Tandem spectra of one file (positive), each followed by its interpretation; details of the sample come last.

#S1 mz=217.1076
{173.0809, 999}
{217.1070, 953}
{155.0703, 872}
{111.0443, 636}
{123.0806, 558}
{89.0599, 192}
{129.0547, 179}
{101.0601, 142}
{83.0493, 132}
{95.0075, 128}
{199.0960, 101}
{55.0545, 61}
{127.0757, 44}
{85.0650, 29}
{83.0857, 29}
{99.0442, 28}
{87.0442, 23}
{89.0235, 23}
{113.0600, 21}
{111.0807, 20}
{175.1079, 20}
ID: No confident match or formula. Observed at 2.2 min.

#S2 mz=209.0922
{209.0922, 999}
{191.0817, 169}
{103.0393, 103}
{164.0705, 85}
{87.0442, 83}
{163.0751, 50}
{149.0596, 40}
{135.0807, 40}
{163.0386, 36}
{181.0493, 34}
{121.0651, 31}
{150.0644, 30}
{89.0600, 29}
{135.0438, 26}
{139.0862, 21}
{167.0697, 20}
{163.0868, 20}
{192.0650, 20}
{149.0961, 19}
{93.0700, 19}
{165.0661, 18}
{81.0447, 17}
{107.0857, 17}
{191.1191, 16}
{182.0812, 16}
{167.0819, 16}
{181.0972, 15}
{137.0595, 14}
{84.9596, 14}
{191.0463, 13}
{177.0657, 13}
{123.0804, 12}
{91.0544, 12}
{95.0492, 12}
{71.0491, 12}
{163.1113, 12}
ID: The ion is C10H13N2O3+. (p = 0.99). Observed at 2.4 min.
Annotated peaks: 209.0922 precursor; 192.0650 C10H10NO3+ (NH3 lost); 191.0817 C10H11N2O2+ (H2O lost); 182.0812 C9H12NO3+ (HCN lost); 181.0972 C9H13N2O2+ (CO lost); 177.0657 C9H9N2O2+ (CH4O lost); 167.0819 C8H11N2O2+ (C2H2O lost); 167.0697 C9H11O3+ (CH2N2 lost); 165.0661 C8H9N2O2+ (C2H4O lost); 164.0705 C9H10NO2+ (CH3NO lost); 163.0868 C9H11N2O+ (CH2O2 lost); 163.0386 C9H7O3+ (CH6N2 lost); 149.0596 C9H9O2+ (CH4N2O lost); 139.0862 C7H11N2O+ (C3H2O2 lost); 137.0595 C8H9O2+ (C2H4N2O lost); 135.0807 C9H11O+ (CH2N2O2 lost); 135.0438 C8H7O2+ (C2H6N2O lost); 121.0651 C8H9O+ (C2H4N2O2 lost); 107.0857 C8H11+ (C2H2N2O3 lost); 103.0393 C4H7O3+ (C6H6N2 lost); 95.0492 C6H7O+ (C4H6N2O2 lost); 93.0700 C7H9+ (C3H4N2O3 lost); 91.0544 C7H7+ (C3H6N2O3 lost); 89.0600 C4H9O2+ (C6H4N2O lost); 87.0442 C4H7O2+ (C6H6N2O lost); 81.0447 C4H5N2+ (C6H8O3 lost); 71.0491 C4H7O+ (C6H6N2O2 lost)

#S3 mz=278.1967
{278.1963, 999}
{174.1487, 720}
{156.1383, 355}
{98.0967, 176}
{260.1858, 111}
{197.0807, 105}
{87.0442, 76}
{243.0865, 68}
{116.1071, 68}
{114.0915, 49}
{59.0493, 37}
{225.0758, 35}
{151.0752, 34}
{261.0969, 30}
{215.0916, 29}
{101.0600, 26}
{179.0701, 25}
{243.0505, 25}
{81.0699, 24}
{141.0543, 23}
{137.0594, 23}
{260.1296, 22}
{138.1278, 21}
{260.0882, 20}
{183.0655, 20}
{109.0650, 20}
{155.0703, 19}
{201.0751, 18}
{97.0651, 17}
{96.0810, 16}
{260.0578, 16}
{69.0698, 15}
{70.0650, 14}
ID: Likely formula C13H27NO5 ([M+H]+, ion C13H28NO5+). (p = 0.70). Observed at 2.5 min.
Annotated peaks: 278.1963 precursor; 260.1858 C13H26NO4+ (H2O lost); 174.1487 C9H20NO2+ (C4H8O3 lost); 156.1383 C9H18NO+ (C4H10O4 lost); 151.0752 C9H11O2+ (C4H17NO3 lost); 116.1071 C6H14NO+ (C7H14O4 lost); 114.0915 C6H12NO+ (C7H16O4 lost); 98.0967 C6H12N+ (C7H16O5 lost); 87.0442 C4H7O2+ (C9H21NO3 lost); 59.0493 C3H7O+

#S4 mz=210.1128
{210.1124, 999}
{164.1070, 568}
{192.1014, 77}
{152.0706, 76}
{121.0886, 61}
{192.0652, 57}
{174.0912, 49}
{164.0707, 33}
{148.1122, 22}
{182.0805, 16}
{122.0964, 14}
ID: Likely formula C11H15NO3 ([M+H]+, ion C11H16NO3+). (p = 0.80). Observed at 2.1 min.
Annotated peaks: 210.1124 precursor; 192.1014 C11H14NO2+ (H2O lost); 174.0912 C11H12NO+ (2 H2O lost); 164.1070 C10H14NO+ (CH2O2 lost); 164.0707 C9H10NO2+ (C2H6O lost); 152.0706 C8H10NO2+ (C3H6O lost); 121.0886 C8H11N+•

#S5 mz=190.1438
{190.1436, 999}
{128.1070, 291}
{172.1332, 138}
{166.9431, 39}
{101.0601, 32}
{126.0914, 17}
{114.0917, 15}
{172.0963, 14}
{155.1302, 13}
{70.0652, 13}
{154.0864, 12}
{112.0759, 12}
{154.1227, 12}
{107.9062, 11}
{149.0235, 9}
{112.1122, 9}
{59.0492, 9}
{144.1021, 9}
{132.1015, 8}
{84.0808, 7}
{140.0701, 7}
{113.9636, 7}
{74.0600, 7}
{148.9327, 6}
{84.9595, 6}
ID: Likely formula C9H19NO3 ([M+H]+, ion C9H20NO3+). (p = 0.92). Observed at 1.9 min.
Annotated peaks: 190.1436 precursor; 172.1332 C9H18NO2+ (H2O lost); 154.1227 C9H16NO+ (2 H2O lost); 128.1070 C7H14NO+ (C2H6O2 lost); 126.0914 C7H12NO+ (C2H8O2 lost); 114.0917 C6H12NO+ (C3H8O2 lost); 112.0759 C6H10NO+ (C3H10O2 lost); 101.0601 C5H9O2+ (C4H11NO lost); 70.0652 C4H8N+ (C5H12O3 lost)

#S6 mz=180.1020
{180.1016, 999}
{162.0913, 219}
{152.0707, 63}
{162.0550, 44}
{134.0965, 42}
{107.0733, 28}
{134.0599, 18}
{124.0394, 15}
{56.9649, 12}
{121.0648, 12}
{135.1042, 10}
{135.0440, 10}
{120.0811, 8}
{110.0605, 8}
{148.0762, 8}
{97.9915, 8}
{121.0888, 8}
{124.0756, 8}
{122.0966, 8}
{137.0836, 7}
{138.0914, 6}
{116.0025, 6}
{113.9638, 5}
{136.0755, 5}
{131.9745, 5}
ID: Likely formula C10H13NO2 ([M+H]+, ion C10H14NO2+). (p = 0.90). Observed at 2.2 min.
Structure candidates for C10H13NO2 [M+H]+, most likely first: fusaric acid, CCCCc1ccc(C(=O)O)nc1, p=6%; 3-(5-ethyl-2-pyridinyl)propanoic acid, CCc1ccc(CCC(=O)O)nc1, p=4%; something else, p=90%
Annotated peaks: 180.1016 precursor; 162.0913 C10H12NO+ (H2O lost); 152.0707 C8H10NO2+ (C2H4 lost); 135.0440 C8H7O2+ (C2H7N lost); 134.0965 C9H12N+ (CH2O2 lost); 134.0599 C8H8NO+ (C2H6O lost); 124.0394 C6H6NO2+ (C4H8 lost); 121.0648 C8H9O+ (C2H5NO lost); 107.0733 C7H9N+•

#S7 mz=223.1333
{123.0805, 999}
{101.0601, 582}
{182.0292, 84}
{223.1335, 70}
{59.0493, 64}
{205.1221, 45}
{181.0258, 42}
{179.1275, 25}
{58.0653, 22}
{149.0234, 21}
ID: Likely formula C13H18O3 ([M+H]+, ion C13H19O3+). (p = 0.96). Observed at 1.4 min.
Annotated peaks: 223.1335 precursor; 205.1221 C13H17O2+ (H2O lost); 101.0601 C5H9O2+ (C8H10O lost); 59.0493 C3H7O+ (C10H12O2 lost)

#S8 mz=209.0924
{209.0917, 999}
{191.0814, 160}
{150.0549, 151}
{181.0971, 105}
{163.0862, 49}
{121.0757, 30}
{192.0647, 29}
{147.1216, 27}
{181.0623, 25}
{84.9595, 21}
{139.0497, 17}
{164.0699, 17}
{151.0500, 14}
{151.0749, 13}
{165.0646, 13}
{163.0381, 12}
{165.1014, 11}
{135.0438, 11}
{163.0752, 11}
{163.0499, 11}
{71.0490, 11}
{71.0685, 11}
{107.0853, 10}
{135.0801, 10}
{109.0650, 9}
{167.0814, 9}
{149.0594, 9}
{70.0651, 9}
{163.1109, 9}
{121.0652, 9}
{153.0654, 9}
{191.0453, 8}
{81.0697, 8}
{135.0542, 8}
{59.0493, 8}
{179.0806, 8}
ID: Likely formula C10H12N2O3 ([M+H]+, ion C10H13N2O3+). (p = 0.75). Observed at 1.3 min.
Annotated peaks: 209.0917 precursor; 192.0647 C10H10NO3+ (NH3 lost); 191.0814 C10H11N2O2+ (H2O lost); 181.0971 C9H13N2O2+ (CO lost); 179.0806 C9H11N2O2+ (CH2O lost); 167.0814 C8H11N2O2+ (C2H2O lost); 165.1014 C9H13N2O+ (CO2 lost); 164.0699 C9H10NO2+ (CH3NO lost); 163.0862 C9H11N2O+ (CH2O2 lost); 163.0499 C8H7N2O2+ (C2H6O lost); 163.0381 C9H7O3+ (CH6N2 lost); 153.0654 C7H9N2O2+ (C3H4O lost); 151.0749 C9H11O2+ (CH2N2O lost); 151.0500 C7H7N2O2+ (C3H6O lost); 150.0549 C8H8NO2+ (C2H5NO lost); 149.0594 C9H9O2+ (CH4N2O lost); 139.0497 C6H7N2O2+ (C4H6O lost); 135.0801 C9H11O+ (CH2N2O2 lost); 135.0438 C8H7O2+ (C2H6N2O lost); 121.0757 C7H9N2+ (C3H4O3 lost); 121.0652 C8H9O+ (C2H4N2O2 lost); 109.0650 C7H9O+ (C3H4N2O2 lost); 107.0853 C8H11+ (C2H2N2O3 lost); 81.0697 C6H9+ (C4H4N2O3 lost); 71.0490 C4H7O+ (C6H6N2O2 lost); 70.0651 C4H8N+ (C6H5NO3 lost); 59.0493 C3H7O+ (C7H6N2O2 lost)

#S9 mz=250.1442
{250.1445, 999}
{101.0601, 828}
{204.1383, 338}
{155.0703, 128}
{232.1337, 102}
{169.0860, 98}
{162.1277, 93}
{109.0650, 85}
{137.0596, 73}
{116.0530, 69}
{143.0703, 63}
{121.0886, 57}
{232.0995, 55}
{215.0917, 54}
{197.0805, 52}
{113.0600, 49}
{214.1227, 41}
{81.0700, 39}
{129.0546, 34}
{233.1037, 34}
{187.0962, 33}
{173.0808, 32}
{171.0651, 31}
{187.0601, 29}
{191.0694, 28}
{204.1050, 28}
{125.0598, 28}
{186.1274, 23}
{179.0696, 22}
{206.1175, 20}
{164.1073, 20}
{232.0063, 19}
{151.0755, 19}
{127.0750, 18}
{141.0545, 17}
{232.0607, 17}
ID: The ion is C14H20NO3+. (p = 0.99). Observed at 2.5 min.
Annotated peaks: 250.1445 precursor; 232.1337 C14H18NO2+ (H2O lost); 214.1227 C14H16NO+ (2 H2O lost); 204.1383 C13H18NO+ (CH2O2 lost); 169.0860 C9H13O3+ (C5H7N lost); 162.1277 C11H16N+ (C3H4O3 lost); 155.0703 C8H11O3+ (C6H9N lost); 143.0703 C7H11O3+ (C7H9N lost); 137.0596 C8H9O2+ (C6H11NO lost); 129.0546 C6H9O3+ (C8H11N lost); 113.0600 C6H9O2+ (C8H11NO lost); 109.0650 C7H9O+ (C7H11NO2 lost); 101.0601 C5H9O2+ (C9H11NO lost); 81.0700 C6H9+ (C8H11NO3 lost)

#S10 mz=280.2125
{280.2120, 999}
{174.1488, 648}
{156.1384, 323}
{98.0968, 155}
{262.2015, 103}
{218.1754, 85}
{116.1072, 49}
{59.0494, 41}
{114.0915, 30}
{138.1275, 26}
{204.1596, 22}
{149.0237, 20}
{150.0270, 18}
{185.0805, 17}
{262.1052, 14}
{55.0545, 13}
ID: Likely formula C13H29NO5 ([M+H]+, ion C13H30NO5+). (p = 0.98). Observed at 2.2 min.
Annotated peaks: 280.2120 precursor; 262.2015 C13H28NO4+ (H2O lost); 218.1754 C11H24NO3+ (C2H6O2 lost); 174.1488 C9H20NO2+ (C4H10O3 lost); 138.1275 C9H16N+ (C4H14O5 lost); 116.1072 C6H14NO+ (C7H16O4 lost); 114.0915 C6H12NO+ (C7H18O4 lost); 98.0968 C6H12N+ (C7H18O5 lost); 59.0494 C3H7O+

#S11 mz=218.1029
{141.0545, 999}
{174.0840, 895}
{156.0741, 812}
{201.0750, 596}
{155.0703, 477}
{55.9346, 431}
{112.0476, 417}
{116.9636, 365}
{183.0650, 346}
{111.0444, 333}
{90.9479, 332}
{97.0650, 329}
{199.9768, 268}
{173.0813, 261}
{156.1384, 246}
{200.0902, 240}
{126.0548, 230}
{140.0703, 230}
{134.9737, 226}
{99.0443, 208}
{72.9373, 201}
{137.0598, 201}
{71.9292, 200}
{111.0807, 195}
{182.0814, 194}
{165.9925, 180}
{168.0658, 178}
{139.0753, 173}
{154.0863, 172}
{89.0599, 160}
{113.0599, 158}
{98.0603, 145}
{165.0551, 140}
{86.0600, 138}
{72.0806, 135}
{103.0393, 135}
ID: The ion is C9H16NO5+. (p = 0.92). Observed at 2.0 min.
Annotated peaks: 201.0750 C9H13O5+ (NH3 lost); 183.0650 C9H11O4+ (H2O + NH3 lost); 182.0814 C9H12NO3+ (2 H2O lost); 173.0813 C8H13O4+ (CH3NO lost); 168.0658 C8H10NO3+ (CH6O2 lost); 165.0551 C9H9O3+ (2 H2O + NH3 lost); 155.0703 C8H11O3+ (CH5NO2 lost); 154.0863 C8H12NO2+ (CH2O2 + H2O lost); 141.0545 C7H9O3+ (C2H7NO2 lost); 140.0703 C7H10NO2+ (C2H6O3 lost); 139.0753 C8H11O2+ (CH5NO3 lost); 137.0598 C8H9O2+ (CH7NO3 lost); 126.0548 C6H8NO2+ (C3H8O3 lost); 113.0599 C6H9O2+ (C3H7NO3 lost); 111.0807 C7H11O+ (C2H5NO4 lost); 111.0444 C6H7O2+ (C3H9NO3 lost); 103.0393 C4H7O3+ (C5H9NO2 lost); 99.0443 C5H7O2+ (C4H9NO3 lost); 98.0603 C5H8NO+ (C4H8O4 lost); 97.0650 C6H9O+ (C3H7NO4 lost); 89.0599 C4H9O2+ (C5H7NO3 lost); 86.0600 C4H8NO+ (C5H8O4 lost); 72.0806 C4H10N+ (C5H6O5 lost)

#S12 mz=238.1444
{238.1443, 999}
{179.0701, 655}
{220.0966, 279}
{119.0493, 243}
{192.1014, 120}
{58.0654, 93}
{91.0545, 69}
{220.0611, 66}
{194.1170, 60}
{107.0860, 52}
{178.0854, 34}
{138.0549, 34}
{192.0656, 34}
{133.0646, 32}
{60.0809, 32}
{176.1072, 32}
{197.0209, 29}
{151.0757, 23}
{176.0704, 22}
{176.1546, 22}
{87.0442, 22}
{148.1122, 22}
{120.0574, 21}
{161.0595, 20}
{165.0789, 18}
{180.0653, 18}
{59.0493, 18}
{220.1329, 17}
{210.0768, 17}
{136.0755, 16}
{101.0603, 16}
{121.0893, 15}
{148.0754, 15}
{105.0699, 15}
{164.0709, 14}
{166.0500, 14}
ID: The ion is C13H20NO3+. (p = 1.00). Observed at 1.3 min.
Annotated peaks: 238.1443 precursor; 194.1170 C11H16NO2+ (C2H4O lost); 192.1014 C11H14NO2+ (C2H6O lost); 179.0701 C10H11O3+ (C3H9N lost); 178.0854 C10H12NO2+ (C3H8O lost); 176.1072 C11H14NO+ (C2H6O2 lost); 138.0549 C7H8NO2+ (C6H12O lost); 133.0646 C9H9O+ (C4H11NO2 lost); 119.0493 C8H7O+ (C5H13NO2 lost); 107.0860 C8H11+ (C5H9NO3 lost); 91.0545 C7H7+ (C6H13NO3 lost); 60.0809 C3H10N+ (C10H10O3 lost); 58.0654 C3H8N+ (C10H12O3 lost)

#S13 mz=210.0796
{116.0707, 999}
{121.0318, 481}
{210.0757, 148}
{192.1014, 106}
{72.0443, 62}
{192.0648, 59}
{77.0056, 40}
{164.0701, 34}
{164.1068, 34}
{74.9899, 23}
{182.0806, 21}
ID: Likely formula C7H15NO4S ([M+H]+, ion C7H16NO4S+). (p = 0.95). Observed at 2.6 min.
Annotated peaks: 121.0318 C4H9O2S+ (C3H7NO2 lost); 116.0707 C5H10NO2+ (C2H6O2S lost); 72.0443 C3H6NO+ (C4H10O3S lost)

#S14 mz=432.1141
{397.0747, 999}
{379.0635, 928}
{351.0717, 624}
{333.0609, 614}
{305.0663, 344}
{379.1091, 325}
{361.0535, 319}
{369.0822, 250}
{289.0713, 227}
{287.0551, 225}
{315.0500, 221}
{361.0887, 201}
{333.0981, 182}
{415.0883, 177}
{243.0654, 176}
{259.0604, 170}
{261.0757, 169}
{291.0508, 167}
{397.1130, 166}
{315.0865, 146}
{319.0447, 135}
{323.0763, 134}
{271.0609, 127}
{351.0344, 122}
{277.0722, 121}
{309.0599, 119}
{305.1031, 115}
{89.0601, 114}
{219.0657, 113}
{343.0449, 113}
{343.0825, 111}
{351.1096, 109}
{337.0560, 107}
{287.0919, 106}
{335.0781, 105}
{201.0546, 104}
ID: The ion is C17H22NO12+. (p = 0.91). Observed at 2.4 min.
Annotated peaks: 415.0883 C17H19O12+ (NH3 lost); 397.0747 C17H17O11+ (H2O + NH3 lost); 379.1091 C14H21NO11+•; 369.0822 C16H17O10+ (CH5NO2 lost); 361.0535 C17H13O9+ (H9NO3 lost); 351.0717 C16H15O9+ (CH7NO3 lost); 351.0344 C15H11O10+ (C2H11NO2 lost); 343.0449 C17H11O8+ (H11NO4 lost); 337.0560 C15H13O9+ (C2H9NO3 lost); 335.0781 C16H15O8+ (CH7NO4 lost); 333.0609 C16H13O8+ (CH9NO4 lost); 323.0763 C15H15O8+ (C2H7NO4 lost); 319.0447 C15H11O8+ (C2H11NO4 lost); 315.0500 C16H11O7+ (CH11NO5 lost); 309.0599 C14H13O8+ (C3H9NO4 lost); 305.1031 C16H17O6+ (CH5NO6 lost); 305.0663 C15H13O7+ (C2H9NO5 lost); 291.0508 C14H11O7+ (C3H11NO5 lost); 289.0713 C15H13O6+ (C2H9NO6 lost); 287.0919 C16H15O5+ (CH7NO7 lost); 287.0551 C15H11O6+ (C2H11NO6 lost); 277.0722 C14H13O6+ (C3H9NO6 lost); 271.0609 C15H11O5+ (C2H11NO7 lost); 261.0757 C14H13O5+ (C3H9NO7 lost); 259.0604 C14H11O5+ (C3H11NO7 lost); 243.0654 C14H11O4+ (C3H11NO8 lost); 219.0657 C12H11O4+; 201.0546 C12H9O3+; 89.0601 C4H9O2+

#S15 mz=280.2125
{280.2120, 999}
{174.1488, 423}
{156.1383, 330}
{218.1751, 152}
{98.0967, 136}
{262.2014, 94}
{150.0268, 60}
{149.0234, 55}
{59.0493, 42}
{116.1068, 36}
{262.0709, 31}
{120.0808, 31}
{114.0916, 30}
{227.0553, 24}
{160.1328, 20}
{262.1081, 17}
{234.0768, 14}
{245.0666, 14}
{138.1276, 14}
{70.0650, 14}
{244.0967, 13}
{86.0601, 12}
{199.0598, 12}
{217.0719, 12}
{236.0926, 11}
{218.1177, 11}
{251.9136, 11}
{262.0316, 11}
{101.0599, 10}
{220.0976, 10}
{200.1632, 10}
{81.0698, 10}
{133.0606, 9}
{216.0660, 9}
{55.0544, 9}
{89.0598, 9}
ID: Likely formula C13H29NO5 ([M+H]+, ion C13H30NO5+). (p = 0.95). Observed at 1.3 min.
Annotated peaks: 280.2120 precursor; 262.2014 C13H28NO4+ (H2O lost); 218.1751 C11H24NO3+ (C2H6O2 lost); 174.1488 C9H20NO2+ (C4H10O3 lost); 160.1328 C8H18NO2+ (C5H12O3 lost); 120.0808 C8H10N+ (C5H20O5 lost); 116.1068 C6H14NO+ (C7H16O4 lost); 114.0916 C6H12NO+ (C7H18O4 lost); 98.0967 C6H12N+ (C7H18O5 lost); 59.0493 C3H7O+

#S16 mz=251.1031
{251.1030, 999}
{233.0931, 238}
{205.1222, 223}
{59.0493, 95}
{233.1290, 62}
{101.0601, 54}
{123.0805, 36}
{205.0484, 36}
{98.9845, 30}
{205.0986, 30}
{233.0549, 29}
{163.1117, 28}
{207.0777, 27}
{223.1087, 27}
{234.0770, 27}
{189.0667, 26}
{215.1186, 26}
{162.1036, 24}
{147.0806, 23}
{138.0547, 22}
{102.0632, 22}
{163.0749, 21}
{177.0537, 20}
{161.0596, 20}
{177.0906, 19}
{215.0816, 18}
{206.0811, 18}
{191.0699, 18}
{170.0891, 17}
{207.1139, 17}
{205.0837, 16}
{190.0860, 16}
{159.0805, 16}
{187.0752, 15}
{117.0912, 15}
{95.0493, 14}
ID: The ion is C12H15N2O4+. (p = 0.99). Observed at 2.5 min.
Annotated peaks: 251.1030 precursor; 234.0770 C12H12NO4+ (NH3 lost); 233.0931 C12H13N2O3+ (H2O lost); 223.1087 C11H15N2O3+ (CO lost); 215.0816 C12H11N2O2+ (2 H2O lost); 207.1139 C11H15N2O2+ (CO2 lost); 207.0777 C10H11N2O3+ (C2H4O lost); 206.0811 C11H12NO3+ (CH3NO lost); 205.0986 C11H13N2O2+ (CH2O2 lost); 205.0484 C11H9O4+ (CH6N2 lost); 191.0699 C11H11O3+ (CH4N2O lost); 190.0860 C11H12NO2+ (CH3NO2 lost); 189.0667 C10H9N2O2+ (C2H6O2 lost); 177.0906 C11H13O2+ (CH2N2O2 lost); 177.0537 C10H9O3+ (C2H6N2O lost); 163.1117 C11H15O+ (CN2O3 lost); 163.0749 C10H11O2+ (C2H4N2O2 lost); 161.0596 C10H9O2+ (C2H6N2O2 lost); 159.0805 C11H11O+ (CH4N2O3 lost); 147.0806 C10H11O+ (C2H4N2O3 lost); 138.0547 C7H8NO2+ (C5H7NO2 lost); 101.0601 C5H9O2+ (C7H6N2O2 lost); 95.0493 C6H7O+ (C6H8N2O3 lost); 59.0493 C3H7O+ (C9H8N2O3 lost)

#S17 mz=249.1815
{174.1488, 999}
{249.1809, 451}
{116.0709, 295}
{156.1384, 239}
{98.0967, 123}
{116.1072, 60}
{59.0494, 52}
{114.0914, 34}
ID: Likely formula C11H24N2O4 ([M+H]+, ion C11H25N2O4+). (p = 0.99). Observed at 1.2 min.
Annotated peaks: 249.1809 precursor; 174.1488 C9H20NO2+ (C2H5NO2 lost); 156.1384 C9H18NO+ (C2H7NO3 lost); 116.1072 C6H14NO+ (C5H11NO3 lost); 116.0709 C5H10NO2+ (C6H15NO2 lost); 98.0967 C6H12N+ (C5H13NO4 lost); 59.0494 C3H7O+ (C8H18N2O3 lost)

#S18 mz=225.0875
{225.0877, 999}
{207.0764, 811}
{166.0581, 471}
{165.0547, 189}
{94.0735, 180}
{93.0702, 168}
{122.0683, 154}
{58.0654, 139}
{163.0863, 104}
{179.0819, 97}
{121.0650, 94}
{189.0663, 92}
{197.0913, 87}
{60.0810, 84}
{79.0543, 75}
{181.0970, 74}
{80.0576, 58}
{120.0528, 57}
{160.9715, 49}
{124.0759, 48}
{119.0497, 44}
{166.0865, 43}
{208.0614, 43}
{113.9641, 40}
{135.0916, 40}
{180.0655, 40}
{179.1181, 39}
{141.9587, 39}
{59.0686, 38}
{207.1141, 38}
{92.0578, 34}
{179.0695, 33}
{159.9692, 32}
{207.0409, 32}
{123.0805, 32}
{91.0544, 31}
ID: Likely formula C10H12N2O4 ([M+H]+, ion C10H13N2O4+). (p = 0.92). Observed at 2.2 min.
Annotated peaks: 225.0877 precursor; 208.0614 C10H10NO4+ (NH3 lost); 207.0764 C10H11N2O3+ (H2O lost); 197.0913 C9H13N2O3+ (CO lost); 189.0663 C10H9N2O2+ (2 H2O lost); 181.0970 C9H13N2O2+ (CO2 lost); 180.0655 C9H10NO3+ (CH3NO lost); 179.0819 C9H11N2O2+ (CH2O2 lost); 166.0865 C9H12NO2+ (CHNO2 lost); 165.0547 C9H9O3+ (CH4N2O lost); 163.0863 C9H11N2O+ (CH2O3 lost); 135.0916 C8H11N2+ (C2H2O4 lost); 124.0759 C7H10NO+ (C3H3NO3 lost); 121.0650 C8H9O+ (C2H4N2O3 lost); 119.0497 C8H7O+ (C2H6N2O3 lost); 93.0702 C7H9+ (C3H4N2O4 lost); 79.0543 C6H7+ (C4H6N2O4 lost); 58.0654 C3H8N+ (C7H5NO4 lost)

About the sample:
Species named by the depositors: Cyanobacteria
MS platform: Q Exactive
Study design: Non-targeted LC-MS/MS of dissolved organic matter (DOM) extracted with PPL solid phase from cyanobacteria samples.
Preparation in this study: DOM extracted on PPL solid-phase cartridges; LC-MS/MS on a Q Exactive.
Extract: PPL solid phase extraction
Material: dissolved organic matter PPL extract
Dataset: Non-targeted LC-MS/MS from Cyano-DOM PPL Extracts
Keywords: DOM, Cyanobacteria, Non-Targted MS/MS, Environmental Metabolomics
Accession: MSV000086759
